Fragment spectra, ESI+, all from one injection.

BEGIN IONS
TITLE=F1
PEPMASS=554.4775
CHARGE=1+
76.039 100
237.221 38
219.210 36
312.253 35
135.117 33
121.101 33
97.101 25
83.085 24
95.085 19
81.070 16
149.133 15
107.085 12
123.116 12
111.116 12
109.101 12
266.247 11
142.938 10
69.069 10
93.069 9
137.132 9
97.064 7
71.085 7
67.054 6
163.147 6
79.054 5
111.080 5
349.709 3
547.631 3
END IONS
Composition C33H64NO5+; not identified further. Class: Carboxylic acids and derivatives. Retention 24.1 min.
Fragment ions: m/z 67.054 C5H7+; m/z 69.069 C5H9+; m/z 71.085 C5H11+; m/z 76.039 C2H6NO2+; m/z 79.054 C6H7+; m/z 81.070 C6H9+; m/z 83.085 C6H11+; m/z 93.069 C7H9+; m/z 95.085 C7H11+; m/z 97.064 C6H9O+; m/z 97.101 C7H13+; m/z 107.085 C8H11+; m/z 109.101 C8H13+; m/z 111.080 C7H11O+; m/z 111.116 C8H15+; m/z 121.101 C9H13+; m/z 123.116 C9H15+; m/z 135.117 C10H15+; m/z 137.132 C10H17+; m/z 149.133 C11H17+; m/z 163.147 C12H19+; m/z 219.210 C16H27+; m/z 237.221 C16H29O+; m/z 266.247 C17H32NO+; m/z 312.253 C18H34NO3+

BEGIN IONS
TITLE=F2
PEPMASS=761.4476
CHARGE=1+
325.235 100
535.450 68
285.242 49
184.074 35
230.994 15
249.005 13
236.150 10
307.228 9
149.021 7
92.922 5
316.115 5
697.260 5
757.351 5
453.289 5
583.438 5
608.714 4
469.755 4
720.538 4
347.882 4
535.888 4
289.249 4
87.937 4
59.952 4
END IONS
Unassigned. Retention 24.1 min.

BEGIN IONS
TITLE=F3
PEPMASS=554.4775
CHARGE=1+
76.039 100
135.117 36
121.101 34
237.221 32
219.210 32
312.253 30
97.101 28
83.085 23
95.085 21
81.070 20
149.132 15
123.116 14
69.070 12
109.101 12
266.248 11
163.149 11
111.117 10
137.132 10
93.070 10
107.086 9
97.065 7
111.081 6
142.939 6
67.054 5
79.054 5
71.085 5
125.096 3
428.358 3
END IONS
Composition C33H64NO5+; not identified further. Class: Carboxylic acids and derivatives. Retention 24.1 min.
Fragment ions: m/z 67.054 C5H7+; m/z 69.070 C5H9+; m/z 71.085 C5H11+; m/z 76.039 C2H6NO2+; m/z 79.054 C6H7+; m/z 81.070 C6H9+; m/z 83.085 C6H11+; m/z 93.070 C7H9+; m/z 95.085 C7H11+; m/z 97.065 C6H9O+; m/z 97.101 C7H13+; m/z 107.086 C8H11+; m/z 109.101 C8H13+; m/z 111.081 C7H11O+; m/z 111.117 C8H15+; m/z 121.101 C9H13+; m/z 123.116 C9H15+; m/z 135.117 C10H15+; m/z 137.132 C10H17+; m/z 149.132 C11H17+; m/z 163.149 C12H19+; m/z 219.210 C16H27+; m/z 237.221 C16H29O+; m/z 266.248 C17H32NO+; m/z 312.253 C18H34NO3+

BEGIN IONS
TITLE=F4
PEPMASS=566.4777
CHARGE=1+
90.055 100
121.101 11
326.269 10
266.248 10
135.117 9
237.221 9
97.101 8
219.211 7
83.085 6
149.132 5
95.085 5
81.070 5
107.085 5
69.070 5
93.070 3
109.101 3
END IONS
Composition C34H64NO5+; not identified further. Class: Carboxylic acids and derivatives. Retention 24.2 min.
Fragment ions: m/z 69.070 C5H9+; m/z 81.070 C6H9+; m/z 83.085 C6H11+; m/z 90.055 C3H8NO2+; m/z 95.085 C7H11+; m/z 97.101 C7H13+; m/z 107.085 C8H11+; m/z 121.101 C9H13+; m/z 135.117 C10H15+; m/z 149.132 C11H17+; m/z 219.211 C16H27+; m/z 237.221 C16H29O+; m/z 266.248 C17H32NO+; m/z 326.269 C19H36NO3+

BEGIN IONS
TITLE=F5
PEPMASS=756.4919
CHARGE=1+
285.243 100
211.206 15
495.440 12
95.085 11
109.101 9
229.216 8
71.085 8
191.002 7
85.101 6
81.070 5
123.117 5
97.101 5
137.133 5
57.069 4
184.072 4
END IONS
[M+NH4]+ of SQDG 14:0_14:0, C37H70O12S (rule-based lipid annotation). Retention 24.3 min.
Fragment ions: m/z 57.069 C4H9+; m/z 71.085 C5H11+; m/z 81.070 C6H9+; m/z 85.101 C6H13+; m/z 95.085 C7H11+; m/z 97.101 C7H13+; m/z 109.101 C8H13+; m/z 123.117 C9H15+; m/z 137.133 C10H17+; m/z 191.002 C6H7O5S+; m/z 211.206 C14H27O+; m/z 229.216 C14H29O2+; m/z 285.243 C17H33O3+; m/z 495.440 C31H59O4+

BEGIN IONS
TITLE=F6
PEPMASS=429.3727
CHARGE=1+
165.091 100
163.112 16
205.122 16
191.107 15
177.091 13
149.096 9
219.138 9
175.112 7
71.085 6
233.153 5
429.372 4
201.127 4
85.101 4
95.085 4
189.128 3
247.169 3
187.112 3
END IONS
Composition C29H49O2+; not identified further. Class: Prenol lipids. Retention 24.4 min.
Fragment ions: m/z 71.085 C5H11+; m/z 149.096 C10H13O+; m/z 163.112 C11H15O+; m/z 165.091 C10H13O2+; m/z 175.112 C12H15O+; m/z 177.091 C11H13O2+; m/z 191.107 C12H15O2+; m/z 205.122 C13H17O2+; m/z 219.138 C14H19O2+; m/z 233.153 C15H21O2+; m/z 429.372 precursor

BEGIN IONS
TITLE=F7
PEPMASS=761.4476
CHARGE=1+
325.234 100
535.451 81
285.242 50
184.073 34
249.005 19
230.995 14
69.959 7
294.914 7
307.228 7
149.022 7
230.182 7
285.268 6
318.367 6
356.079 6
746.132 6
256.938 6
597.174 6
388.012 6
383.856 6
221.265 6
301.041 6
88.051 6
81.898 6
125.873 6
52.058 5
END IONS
Unknown. Retention 24.4 min.

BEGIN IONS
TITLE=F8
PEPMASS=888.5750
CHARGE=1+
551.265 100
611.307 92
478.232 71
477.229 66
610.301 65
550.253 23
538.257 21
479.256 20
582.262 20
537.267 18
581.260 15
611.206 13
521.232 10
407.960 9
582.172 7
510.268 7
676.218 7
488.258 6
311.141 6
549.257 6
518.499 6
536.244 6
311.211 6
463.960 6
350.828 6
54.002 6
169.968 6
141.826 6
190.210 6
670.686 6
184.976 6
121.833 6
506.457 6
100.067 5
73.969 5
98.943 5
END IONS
Unassigned. Retention 24.4 min.

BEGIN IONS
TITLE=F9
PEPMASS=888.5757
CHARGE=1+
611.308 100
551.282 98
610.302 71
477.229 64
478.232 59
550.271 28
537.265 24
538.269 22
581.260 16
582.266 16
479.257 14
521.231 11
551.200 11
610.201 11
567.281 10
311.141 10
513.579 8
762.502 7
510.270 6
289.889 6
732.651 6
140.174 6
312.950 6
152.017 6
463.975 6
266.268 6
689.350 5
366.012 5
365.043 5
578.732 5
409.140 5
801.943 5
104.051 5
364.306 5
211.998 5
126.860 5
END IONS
No annotation. Retention 24.4 min.

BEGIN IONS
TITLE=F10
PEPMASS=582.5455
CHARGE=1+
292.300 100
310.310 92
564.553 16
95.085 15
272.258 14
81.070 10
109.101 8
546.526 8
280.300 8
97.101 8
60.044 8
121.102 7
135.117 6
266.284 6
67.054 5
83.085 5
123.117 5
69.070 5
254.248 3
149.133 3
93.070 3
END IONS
Composition C36H72NO4+; not identified further. Retention 24.5 min.
Fragment ions: m/z 60.044 C2H6NO+; m/z 67.054 C5H7+; m/z 69.070 C5H9+; m/z 81.070 C6H9+; m/z 83.085 C6H11+; m/z 95.085 C7H11+; m/z 97.101 C7H13+; m/z 109.101 C8H13+; m/z 121.102 C9H13+; m/z 123.117 C9H15+; m/z 135.117 C10H15+; m/z 266.284 C18H36N+; m/z 272.258 C16H34NO2+; m/z 280.300 C19H38N+; m/z 292.300 C20H38N+; m/z 310.310 C20H40NO+; m/z 546.526 C36H68NO2+ (2 H2O lost)

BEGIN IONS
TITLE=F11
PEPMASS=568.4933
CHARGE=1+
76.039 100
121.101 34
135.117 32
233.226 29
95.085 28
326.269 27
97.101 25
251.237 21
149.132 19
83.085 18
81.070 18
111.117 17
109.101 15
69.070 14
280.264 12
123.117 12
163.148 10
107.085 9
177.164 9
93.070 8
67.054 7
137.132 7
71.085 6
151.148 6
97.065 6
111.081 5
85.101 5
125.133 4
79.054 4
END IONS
Composition C34H66NO5+; not identified further. Class: Carboxylic acids and derivatives. Retention 24.5 min.
Fragment ions: m/z 67.054 C5H7+; m/z 69.070 C5H9+; m/z 71.085 C5H11+; m/z 76.039 C2H6NO2+; m/z 81.070 C6H9+; m/z 83.085 C6H11+; m/z 85.101 C6H13+; m/z 93.070 C7H9+; m/z 95.085 C7H11+; m/z 97.065 C6H9O+; m/z 97.101 C7H13+; m/z 107.085 C8H11+; m/z 109.101 C8H13+; m/z 111.081 C7H11O+; m/z 111.117 C8H15+; m/z 121.101 C9H13+; m/z 123.117 C9H15+; m/z 125.133 C9H17+; m/z 135.117 C10H15+; m/z 137.132 C10H17+; m/z 149.132 C11H17+; m/z 151.148 C11H19+; m/z 163.148 C12H19+; m/z 177.164 C13H21+; m/z 233.226 C17H29+; m/z 251.237 C17H31O+; m/z 280.264 C18H34NO+; m/z 326.269 C19H36NO3+

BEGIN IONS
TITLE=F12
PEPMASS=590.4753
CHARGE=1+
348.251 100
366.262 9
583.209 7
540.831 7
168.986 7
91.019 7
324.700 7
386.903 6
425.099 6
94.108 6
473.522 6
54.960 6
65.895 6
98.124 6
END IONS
Ion C34H65NNaO5+, likely [M+Na]+ of C34H65NO5; structure open. Class: Carboxylic acids and derivatives. This ion alone may not settle the call. Retention 24.5 min.
Fragment ions: m/z 348.251 C19H35NNaO3+; m/z 366.262 C19H37NNaO4+

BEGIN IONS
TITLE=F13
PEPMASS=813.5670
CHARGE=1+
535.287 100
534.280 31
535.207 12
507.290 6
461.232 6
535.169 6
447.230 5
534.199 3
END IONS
Not annotated. Retention 24.5 min.

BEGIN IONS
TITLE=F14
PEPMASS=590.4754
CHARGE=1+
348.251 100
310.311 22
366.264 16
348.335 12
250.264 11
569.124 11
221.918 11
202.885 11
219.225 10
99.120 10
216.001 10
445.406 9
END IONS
Ion C34H65NNaO5+, likely [M+Na]+ of C34H65NO5; structure open. Class: Carboxylic acids and derivatives. This ion alone may not settle the call. Retention 24.5 min.
Fragment ions: m/z 310.311 C20H40NO+; m/z 348.251 C19H35NNaO3+; m/z 366.264 C21H36NO4+

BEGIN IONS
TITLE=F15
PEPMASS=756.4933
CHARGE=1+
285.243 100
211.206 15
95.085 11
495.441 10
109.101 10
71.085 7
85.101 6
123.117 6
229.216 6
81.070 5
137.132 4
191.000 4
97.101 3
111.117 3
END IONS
Head-group and chain ions give sulfoquinovosyldiacylglycerol: SQDG 14:0_14:0, C37H70O12S, [M+NH4]+. Retention 24.6 min.
Fragment ions: m/z 71.085 C5H11+; m/z 81.070 C6H9+; m/z 85.101 C6H13+; m/z 95.085 C7H11+; m/z 109.101 C8H13+; m/z 123.117 C9H15+; m/z 137.132 C10H17+; m/z 211.206 C14H27O+; m/z 229.216 C14H29O2+; m/z 285.243 C17H33O3+; m/z 495.441 C31H59O4+

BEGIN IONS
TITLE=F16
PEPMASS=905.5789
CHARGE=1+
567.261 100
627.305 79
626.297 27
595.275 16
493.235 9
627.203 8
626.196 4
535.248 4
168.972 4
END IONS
Unknown. Retention 24.6 min.

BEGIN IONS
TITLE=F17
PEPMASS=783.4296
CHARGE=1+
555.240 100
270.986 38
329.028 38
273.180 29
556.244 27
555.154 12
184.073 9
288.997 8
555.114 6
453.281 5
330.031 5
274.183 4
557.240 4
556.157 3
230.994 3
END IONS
No annotation. Retention 24.7 min.

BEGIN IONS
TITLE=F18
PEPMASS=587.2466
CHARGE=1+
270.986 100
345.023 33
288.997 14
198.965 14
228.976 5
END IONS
Unassigned. Retention 24.8 min.

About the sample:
Source given for the study: environmental samples
MS platform: Q Exactive
Study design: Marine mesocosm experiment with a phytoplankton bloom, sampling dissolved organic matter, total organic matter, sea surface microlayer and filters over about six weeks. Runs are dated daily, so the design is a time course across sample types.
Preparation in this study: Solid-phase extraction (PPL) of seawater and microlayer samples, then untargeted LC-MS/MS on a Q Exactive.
Sample metadata: extract: solid-phase extraction (PPL); setting: seaspray mesocosm; material: total organic matter
Dataset: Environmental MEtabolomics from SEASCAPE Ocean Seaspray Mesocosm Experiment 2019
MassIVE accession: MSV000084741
